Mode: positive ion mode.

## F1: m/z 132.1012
strong (>30%): 132.101 [C6H14NO2+ (precursor)] 86.097 [C5H12N+ (CH2O2 lost)]
medium (5-30%): 87.099 113.959
weak (<5%): 90.947 111.020
Assignment: Likely formula C6H13NO2 ([M+H]+, ion C6H14NO2+). Likely class: Carboxylic acids and derivatives. Confidence 0.98. tR 27 s.
Structure candidates for C6H13NO2 [M+H]+, most likely first: 36% Leucine, CC(C)CC(N)C(=O)O | 5% Isoleucine, CCC(C)C(N)C(=O)O | 59% not listed

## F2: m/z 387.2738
strong (>30%): 205.130 [C10H18N2NaO+]
medium (5-30%): 206.135 178.118
Assignment: Composition C20H36N4NaO2+; not identified further. Confidence 0.98. tR 173 s.

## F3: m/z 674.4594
strong (>30%): 323.184 [C18H27O5+] 267.121 [C14H19O5+] 545.309 [C31H45O8+] 433.190
medium (5-30%): 219.166 489.250 [C27H37O8+] 163.115 149.063 415.177 220.184
Assignment: Composition C39H64NO8+; not identified further. This ion alone may not settle the call. Confidence 0.90. tR 592 s.

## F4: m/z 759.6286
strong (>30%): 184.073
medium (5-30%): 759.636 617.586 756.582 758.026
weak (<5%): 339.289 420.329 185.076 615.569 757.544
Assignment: Likely formula C43H87N2O6P ([M+H]+, ion C43H88N2O6P+). Likely class: Sphingolipids. Confidence 0.92. tR 707 s.

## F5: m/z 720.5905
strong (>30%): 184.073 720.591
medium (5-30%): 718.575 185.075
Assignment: [M+H]+ of PC O-32:0, C40H82NO7P. Confidence 0.91. tR 716 s.

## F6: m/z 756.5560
strong (>30%): 184.073
medium (5-30%): 756.557 [C42H79NO8P+ (precursor)] 754.573 363.287 [C23H39O3+] 185.075
weak (<5%): 613.555
Assignment: Fragments are those of a phosphatidylcholine. Mass fits PC 34:3, C42H78NO8P, as [M+H]+. tR 745 s.

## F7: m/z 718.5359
strong (>30%): 184.073 577.519 [C37H69O4+]
medium (5-30%): 578.521 [C33H73NO4P+] 339.285 [C21H39O3+] 716.553
weak (<5%): 125.002 185.078
Assignment: Composition C39H77NO8P+; not identified further. Likely class: Glycerophospholipids. Confidence 0.99. tR 752 s.

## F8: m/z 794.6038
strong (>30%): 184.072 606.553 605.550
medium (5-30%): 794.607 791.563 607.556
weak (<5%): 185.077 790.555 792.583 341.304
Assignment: Composition C44H86NNaO7P+; not identified further. Likely class: Glycerophospholipids. This ion alone may not settle the call. Confidence 0.96. tR 763 s.

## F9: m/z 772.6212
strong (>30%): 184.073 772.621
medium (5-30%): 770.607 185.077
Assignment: Likely formula C44H86NO7P ([M+H]+, ion C44H87NO7P+). Likely class: Glycerophospholipids. Confidence 0.98. tR 766 s.

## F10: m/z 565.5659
strong (>30%): 565.568 [C36H73N2O2+ (precursor)] 310.311 [C20H40NO+] 282.280 [C18H36NO+]
medium (5-30%): 283.284 327.340 281.297 [C18H37N2+] 311.315 299.309 309.328 [C20H41N2+] 300.303
Assignment: Likely formula C36H72N2O2 ([M+H]+, ion C36H73N2O2+). Likely class: Fatty Acyls. Confidence 0.98. tR 779 s.
Structure candidates for C36H72N2O2 [M+H]+, most likely first: 53% N-[2-(hexadecanoylamino)ethyl]octadecanamide, CCCCCCCCCCCCCCCCCC(=O)NCCNC(=O)CCCCCCCCCCCCCCC | 47% not listed

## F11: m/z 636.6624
strong (>30%): 268.298 [C18H38N+] 636.663 [C42H86NO2+ (precursor)] 634.648 368.387 [C24H50NO+]
medium (5-30%): 618.647 266.280 269.299 264.268 [C18H34N+] 286.309 [C18H40NO+] 267.292
Assignment: Likely formula C42H85NO2 ([M+H]+, ion C42H86NO2+). Confidence 0.97. tR 793 s.
Structure candidates for C42H85NO2 [M+H]+, most likely first: 19% N-[(2S,3R)-3-hydroxyoctadecan-2-yl]tetracosanamide, CCCCCCCCCCCCCCCCCCCCCCCC(=O)NC(C)C(O)CCCCCCCCCCCCCCC | 7% N-(1-hydroxyoctadecan-2-yl)tetracosanamide, CCCCCCCCCCCCCCCCCCCCCCCC(=O)NC(CO)CCCCCCCCCCCCCCCC | 74% not listed

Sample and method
Organism or sample type: Homo sapiens
Instrument: maXis
Run details: blank injection
Method: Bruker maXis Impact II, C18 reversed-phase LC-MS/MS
Material: sputum
Clinical group: cystic fibrosis
Extract: ethyl acetate and methanol
Title: Longitudinal CF Sputum Samples
